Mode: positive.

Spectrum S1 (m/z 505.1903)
over 70% at m/z 127.0402 145.0486 [C6H9O4+] 163.0606 [C6H11O5+] 199.0965 [C10H15O4+] 307.1151 [C16H19O6+].
30 to 70% at m/z 181.0872 [C10H13O3+] 223.0975 [C12H15O4+] 245.1371 [C12H21O5+] 247.0897 265.1050 [C14H17O5+] 289.1081.
10 to 30% at m/z 103.0392 [C4H7O3+] 128.0430 166.0864 205.0679 209.0826 211.0950 [C11H15O4+] 224.1018 233.0824 [C13H13O4+] 251.1255 279.1180 290.1128 308.1025 [C19H16O4+•] 337.1070 364.1685 367.1383 [C18H23O8+] 433.1515 [C22H25O9+ (H8O4 lost)] 469.1697 [C22H29O11+ (2 H2O lost)].
Which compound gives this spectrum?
Ion formula C22H33O13+; adduct and structure open. (p = 0.91). Eluted at 150 s.

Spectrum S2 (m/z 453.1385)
over 70% at m/z 291.0864 [C15H15O6+].
30 to 70% at m/z 139.0381 [C7H7O3+].
10 to 30% at m/z 123.0464 147.0450 [C9H7O2+] 165.0546 [C9H9O3+] 207.0681 225.1083 292.0922 293.0999 [C15H17O6+].
up to 10% at m/z 113.0359 117.0905 [C6H13O2+] 139.0678 157.0959 166.0574 167.0773 177.0544 [C10H9O3+] 181.0824 213.1154 239.0976 247.0603 [C13H11O5+] 255.1421 257.1322 265.0934 [C10H17O8+] 265.1501 293.2192 337.1020 392.1357 445.0963.
Which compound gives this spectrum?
C21H25O11+; most likely C21H24O11 as [M+H]+. No structure assigned. Likely class: Flavonoids. (p = 0.92). Eluted at 97 s.
Structure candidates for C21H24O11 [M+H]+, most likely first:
Catechin 7-O-glucopyranoside, OCC1OC(Oc2cc(O)c3c(c2)OC(c2ccc(O)c(O)c2)C(O)C3)C(O)C(O)C1O, p=0.29
Catechin-5-O-glucoside, OCC1OC(Oc2cc(O)cc3c2CC(O)C(c2ccc(O)c(O)c2)O3)C(O)C(O)C1O, p=0.16
Catechin 3-O-glucose, OCC1OC(OC2Cc3c(O)cc(O)cc3OC2c2ccc(O)c(O)c2)C(O)C(O)C1O, p=0.04
OCC1OC(Oc2cc(O)c3c(c2)OC(c2cc(O)cc(O)c2)C(O)C3)C(O)C(O)C1O, p=0.03
Catechin 4'-O-glucopyranoside, OCC1OC(Oc2ccc(C3Oc4cc(O)cc(O)c4CC3O)cc2O)C(O)C(O)C1O, p=0.03
not listed, p=0.45

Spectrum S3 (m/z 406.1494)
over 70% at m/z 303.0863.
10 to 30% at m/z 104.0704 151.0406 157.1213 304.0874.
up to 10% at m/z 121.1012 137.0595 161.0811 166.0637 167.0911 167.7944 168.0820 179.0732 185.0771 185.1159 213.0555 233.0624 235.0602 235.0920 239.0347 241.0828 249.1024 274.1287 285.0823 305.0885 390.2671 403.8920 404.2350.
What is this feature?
Not annotated. Eluted at 127 s.

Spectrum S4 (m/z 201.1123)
over 70% at m/z 183.1006 [C10H15O3+ (H2O lost)].
10 to 30% at m/z 99.0432 [C5H7O2+] 127.0764 [C7H11O2+ (C3H6O2 lost)] 165.0910 [C10H13O2+ (2 H2O lost)] 184.1030.
up to 10% at m/z 105.0911 109.0635 [C7H9O+ (C3H8O3 lost)] 119.0851 [C9H11+ (CH6O4 lost)] 123.0806 [C8H11O+ (C2H6O3 lost)] 137.1137 137.1323 140.0791 143.1127 155.1146 161.0654 165.1262 166.1584 167.0787 167.1051 179.0201 183.0668 183.1550 184.0175 184.1686 184.1881 185.1147 199.0889 201.1119 [precursor].
What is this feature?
Ion formula C10H17O4+; adduct and structure open. (p = 0.97). Eluted at 114 s.

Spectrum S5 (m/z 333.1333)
over 70% at m/z 137.0591 [C8H9O2+] 167.0705 [C9H11O3+].
30 to 70% at m/z 149.0608 [C9H9O2+].
10 to 30% at m/z 150.0626 331.2079.
up to 10% at m/z 153.0916 168.0741 173.1312 [C13H17+] 183.0818 303.1233 [C17H19O5+ (CH2O lost)] 315.1227 [C18H19O5+ (H2O lost)].
Identity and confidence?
Ion formula C18H21O6+; adduct and structure open. (p = 1.00). Eluted at 136 s.

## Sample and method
Organism listed for the study: Homo sapiens
Instrument: maXis
Preparation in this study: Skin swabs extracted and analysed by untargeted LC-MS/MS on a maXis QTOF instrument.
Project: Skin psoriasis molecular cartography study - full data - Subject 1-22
Keywords: Skin, Psoriasis
